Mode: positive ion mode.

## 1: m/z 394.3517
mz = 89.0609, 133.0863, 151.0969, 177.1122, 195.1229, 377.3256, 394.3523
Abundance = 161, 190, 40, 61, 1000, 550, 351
assignment = -, -, -, -, C8H19O5+, C21H45O5+, precursor
Annotation?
Ion C21H48NO5+, likely [M+NH4]+ of C21H44O5; structure open. Class: Organooxygen compounds. Observed at 2.2 min.
Chance of each structure for C21H44O5 [M+NH4]+: 2-[2-[2-(2-tridecoxyethoxy)ethoxy]ethoxy]ethanol, CCCCCCCCCCCCCOCCOCCOCCOCCO (0.26); 2-[2-[2-[2-(11-methyldodecoxy)ethoxy]ethoxy]ethoxy]ethanol, CC(C)CCCCCCCCCCOCCOCCOCCOCCO (0.03); something else (0.71)

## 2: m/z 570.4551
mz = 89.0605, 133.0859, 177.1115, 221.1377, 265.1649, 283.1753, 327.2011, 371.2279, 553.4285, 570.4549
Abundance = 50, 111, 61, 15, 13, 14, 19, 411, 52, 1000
assignment = C4H9O2+, C6H13O3+, C8H17O4+, -, -, -, C14H31O8+, C16H35O9+, C29H61O9+, precursor
Best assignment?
Ion C29H64NO9+, likely [M+NH4]+ of C29H60O9; structure open. Class: Organooxygen compounds. Observed at 1.9 min.
Chance of each structure for C29H60O9 [M+NH4]+: CCCCCCCCCCCC(C)OCCOCCOCCOCCOCCOCCOCCOCCO (0.23); CCCCCCCCCCCCCOCCOCCOCCOCCOCCOCCOCCOCCO (0.06); CCCCCCC(CCCCCC)OCCOCCOCCOCCOCCOCCOCCOCCO (in silico) (0.03); something else (0.68)

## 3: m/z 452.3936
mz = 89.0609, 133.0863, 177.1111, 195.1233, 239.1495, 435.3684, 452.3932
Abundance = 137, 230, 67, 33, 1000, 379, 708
assignment = -, -, -, -, C10H23O6+, C24H51O6+, precursor
Annotation?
Ion C24H54NO6+, likely [M+NH4]+ of C24H50O6; structure open. Observed at 2.5 min.
Chance of each structure for C24H50O6 [M+NH4]+: CCCCCCCCCCCCCCOCCOCCOCCOCCOCCO (0.43); CCCCCCCCCCCCC(C)OCCOCCOCCOCCOCCO (in silico) (0.05); something else (0.52)

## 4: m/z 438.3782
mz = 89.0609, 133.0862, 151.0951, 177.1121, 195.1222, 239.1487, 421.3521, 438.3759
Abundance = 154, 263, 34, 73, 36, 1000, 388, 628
assignment = -, -, -, -, -, C10H23O6+, C23H49O6+, precursor
What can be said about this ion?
Ion C23H52NO6+, likely [M+NH4]+ of C23H48O6; structure open. Class: Organooxygen compounds. Observed at 2.1 min.
Chance of each structure for C23H48O6 [M+NH4]+: 2-[2-[2-[2-(2-tridecoxyethoxy)ethoxy]ethoxy]ethoxy]ethanol, CCCCCCCCCCCCCOCCOCCOCCOCCOCCO (0.16); CCCCCCCCCCCC(C)OCCOCCOCCOCCOCCO (in silico) (0.12); something else (0.72)

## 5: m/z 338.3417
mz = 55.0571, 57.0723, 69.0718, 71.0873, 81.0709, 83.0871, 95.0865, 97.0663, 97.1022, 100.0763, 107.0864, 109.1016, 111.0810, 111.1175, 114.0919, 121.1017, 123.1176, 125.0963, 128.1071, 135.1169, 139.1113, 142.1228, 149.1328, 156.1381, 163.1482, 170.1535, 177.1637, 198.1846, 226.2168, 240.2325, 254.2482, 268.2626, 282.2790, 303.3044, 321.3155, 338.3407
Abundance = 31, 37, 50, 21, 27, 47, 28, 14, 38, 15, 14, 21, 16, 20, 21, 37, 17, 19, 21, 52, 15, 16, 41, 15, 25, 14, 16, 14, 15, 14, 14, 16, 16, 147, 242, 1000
assignment = -, -, -, -, C6H9+, -, C7H11+, C6H9O+, C7H13+, C5H10NO+, C8H11+, C8H13+, C7H11O+, C8H15+, C6H12NO+, C9H13+, C9H15+, C8H13O+, C7H14NO+, C10H15+, C9H15O+, C8H16NO+, C11H17+, C9H18NO+, C12H19+, C10H20NO+, C13H21+, C12H24NO+, C14H28NO+, C15H30NO+, C16H32NO+, C17H34NO+, C18H36NO+, C22H39+, C22H41O+, precursor
Which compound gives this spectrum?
Composition C22H44NO+; not identified further. Observed at 4.4 min.

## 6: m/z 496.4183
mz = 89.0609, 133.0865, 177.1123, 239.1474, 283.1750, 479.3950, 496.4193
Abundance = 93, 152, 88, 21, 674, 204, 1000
assignment = -, -, -, -, C12H27O7+, C26H55O7+, precursor
What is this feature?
Ion C26H58NO7+, likely [M+NH4]+ of C26H54O7; structure open. Class: Organooxygen compounds. Observed at 2.7 min.
Chance of each structure for C26H54O7 [M+NH4]+: 3,6,9,12,15,18-Hexaoxadotriacontan-1-ol, CCCCCCCCCCCCCCOCCOCCOCCOCCOCCOCCO (0.30); CCCCCCCCCCCCC(C)OCCOCCOCCOCCOCCOCCO (in silico) (0.07); something else (0.63)

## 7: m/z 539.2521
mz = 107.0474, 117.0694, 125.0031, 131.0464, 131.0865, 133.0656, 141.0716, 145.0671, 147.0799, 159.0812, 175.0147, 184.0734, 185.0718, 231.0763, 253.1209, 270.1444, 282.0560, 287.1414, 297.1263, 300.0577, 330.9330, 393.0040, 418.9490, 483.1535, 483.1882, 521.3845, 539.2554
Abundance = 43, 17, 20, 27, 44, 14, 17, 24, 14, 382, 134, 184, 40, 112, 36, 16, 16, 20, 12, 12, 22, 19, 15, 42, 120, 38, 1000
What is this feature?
Not annotated. Observed at 2.9 min.

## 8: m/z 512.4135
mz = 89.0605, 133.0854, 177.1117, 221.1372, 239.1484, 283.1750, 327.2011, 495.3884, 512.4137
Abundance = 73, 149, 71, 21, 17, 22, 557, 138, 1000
assignment = C4H9O2+, C6H13O3+, C8H17O4+, -, -, -, C14H31O8+, C26H55O8+, precursor
Identity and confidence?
Ion C26H58NO8+, likely [M+NH4]+ of C26H54O8; structure open. Observed at 1.7 min.
Chance of each structure for C26H54O8 [M+NH4]+: Dodecylheptaglycol, CCCCCCCCCCCCOCCOCCOCCOCCOCCOCCOCCO (0.18); CCCCCCCCCCC(C)OCCOCCOCCOCCOCCOCCOCCO (in silico) (0.07); CCCCCCCC(CCCC)OCCOCCOCCOCCOCCOCCOCCO (0.06); something else (0.69)

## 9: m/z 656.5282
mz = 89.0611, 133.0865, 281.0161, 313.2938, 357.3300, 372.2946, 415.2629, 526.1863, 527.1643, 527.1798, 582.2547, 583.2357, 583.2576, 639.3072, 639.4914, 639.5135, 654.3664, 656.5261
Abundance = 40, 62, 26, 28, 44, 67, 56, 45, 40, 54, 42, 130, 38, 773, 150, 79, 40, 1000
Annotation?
No annotation. Observed at 3.2 min.

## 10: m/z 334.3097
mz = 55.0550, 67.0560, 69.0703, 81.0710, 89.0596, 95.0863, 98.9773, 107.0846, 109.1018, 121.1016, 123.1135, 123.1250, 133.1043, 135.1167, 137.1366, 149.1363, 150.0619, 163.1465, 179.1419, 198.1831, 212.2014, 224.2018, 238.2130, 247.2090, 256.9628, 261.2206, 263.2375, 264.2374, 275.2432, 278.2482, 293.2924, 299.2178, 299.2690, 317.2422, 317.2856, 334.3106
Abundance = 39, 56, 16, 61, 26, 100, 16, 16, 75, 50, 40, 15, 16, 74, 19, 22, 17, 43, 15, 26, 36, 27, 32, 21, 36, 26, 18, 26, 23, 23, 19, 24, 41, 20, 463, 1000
assignment = C4H7+, -, -, C6H9+, -, C7H11+, -, -, C8H13+, C9H13+, -, -, -, C10H15+, -, -, -, -, -, -, C13H26NO+, C14H26NO+, -, -, -, C18H29O+, -, -, -, C18H32NO+, -, -, -, -, C22H37O+, precursor
What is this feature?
Composition C22H40NO+; not identified further. Observed at 3.3 min.

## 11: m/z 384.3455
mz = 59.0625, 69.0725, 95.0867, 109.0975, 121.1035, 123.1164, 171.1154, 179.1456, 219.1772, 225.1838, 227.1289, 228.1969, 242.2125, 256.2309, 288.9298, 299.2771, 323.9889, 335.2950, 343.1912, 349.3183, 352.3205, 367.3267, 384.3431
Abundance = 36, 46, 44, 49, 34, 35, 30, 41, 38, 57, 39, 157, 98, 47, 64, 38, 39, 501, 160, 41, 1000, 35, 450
assignment = -, -, C7H11+, -, -, -, -, -, -, C14H25O2+, -, C13H26NO2+, C14H28NO2+, -, -, -, -, C22H39O2+, -, -, C22H42NO2+, -, precursor
What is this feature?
Ion C23H46NO3+, likely [M+H]+ of C23H45NO3; structure open. Observed at 1.8 min.

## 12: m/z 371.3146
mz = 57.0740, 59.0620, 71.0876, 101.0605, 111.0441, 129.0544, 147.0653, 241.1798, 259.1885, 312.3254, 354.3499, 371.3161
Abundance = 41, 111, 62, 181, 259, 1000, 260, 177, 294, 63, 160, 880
assignment = -, -, -, C5H9O2+, C6H7O2+, C6H9O3+, C6H11O4+, C14H25O3+, C14H27O4+, -, -, precursor
Best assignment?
Neutral formula C22H42O4 ([M+H]+); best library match Di(2-ethylhexyl) adipate, SMILES CCCCC(CC)COC(=O)CCCCC(=O)OCC(CC)CCCC. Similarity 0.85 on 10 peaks. Observed at 4.2 min.

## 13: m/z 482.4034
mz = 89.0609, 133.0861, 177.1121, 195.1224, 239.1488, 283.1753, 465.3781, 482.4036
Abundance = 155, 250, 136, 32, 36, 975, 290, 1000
assignment = -, -, -, -, -, C12H27O7+, C25H53O7+, precursor
Which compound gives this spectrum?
Ion C25H56NO7+, likely [M+NH4]+ of C25H52O7; structure open. Class: Organooxygen compounds. Observed at 2.1 min.
Chance of each structure for C25H52O7 [M+NH4]+: CCCCCCCCCCCCCOCCOCCOCCOCCOCCOCCO (0.22); CCCCCCCCCCCC(C)OCCOCCOCCOCCOCCOCCO (in silico) (0.10); something else (0.68)

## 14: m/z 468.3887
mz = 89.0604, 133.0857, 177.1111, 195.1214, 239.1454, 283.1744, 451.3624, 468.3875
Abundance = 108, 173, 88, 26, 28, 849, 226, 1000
assignment = -, -, -, -, -, C12H27O7+, C24H51O7+, precursor
What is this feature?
Ion C24H54NO7+, likely [M+NH4]+ of C24H50O7; structure open. Class: Organooxygen compounds. Observed at 1.6 min.
Chance of each structure for C24H50O7 [M+NH4]+: Hexaethylene glycol monododecyl ether, CCCCCCCCCCCCOCCOCCOCCOCCOCCOCCO (0.45); CCCCCCCCCCC(C)OCCOCCOCCOCCOCCOCCO (in silico) (0.04); CCCCCCCC(CCCC)OCCOCCOCCOCCOCCOCCO (0.03); something else (0.48)

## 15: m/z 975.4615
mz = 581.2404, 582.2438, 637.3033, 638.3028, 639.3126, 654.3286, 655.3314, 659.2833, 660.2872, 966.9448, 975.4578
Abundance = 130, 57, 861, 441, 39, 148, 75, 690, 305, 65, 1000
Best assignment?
No annotation. Observed at 2.7 min.

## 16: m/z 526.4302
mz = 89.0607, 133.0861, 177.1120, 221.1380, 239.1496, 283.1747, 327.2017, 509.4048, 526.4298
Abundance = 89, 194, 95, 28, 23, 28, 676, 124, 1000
assignment = -, -, -, -, -, C12H27O7+, C14H31O8+, C27H57O8+, precursor
Which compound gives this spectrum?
Ion C27H60NO8+, likely [M+NH4]+ of C27H56O8; structure open. Class: Organooxygen compounds. Observed at 2.0 min.

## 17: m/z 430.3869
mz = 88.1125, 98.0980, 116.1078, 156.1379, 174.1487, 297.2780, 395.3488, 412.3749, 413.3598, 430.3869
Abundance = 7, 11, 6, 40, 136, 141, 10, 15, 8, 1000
assignment = C5H14N+, -, C6H14NO+, C9H18NO+, C9H20NO2+, C19H37O2+, C25H47O3+, C25H50NO3+, C25H49O4+, precursor
What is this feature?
Ion C25H52NO4+, likely [M+H]+ of C25H51NO4; structure open. Class: Fatty Acyls. Observed at 4.3 min.
Chance of each structure for C25H51NO4 [M+H]+: CCCCCCCCCCCCCCCC(=O)OC(C)CN(CC(C)O)CC(C)O (in silico) (0.17); something else (0.83)

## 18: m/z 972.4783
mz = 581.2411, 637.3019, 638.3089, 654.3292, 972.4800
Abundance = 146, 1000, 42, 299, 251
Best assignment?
No confident match or formula. Observed at 2.6 min.

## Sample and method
Sample origin: Homo sapiens
Study design: Lipidomics of retinal exudates in Coats disease, comparing subretinal fluid and cyst/blood-derived material with plasma from patients and a control. Pooled plasma, lipid standards and experiment pools serve as quality and reference samples.
Material: subretinal fluid
Clinical group: control
Study: Metabolomics Workbench ST000669 - GNPS - Characterization of Retinal Exudates in Coats Disease - lipid profile
Accession: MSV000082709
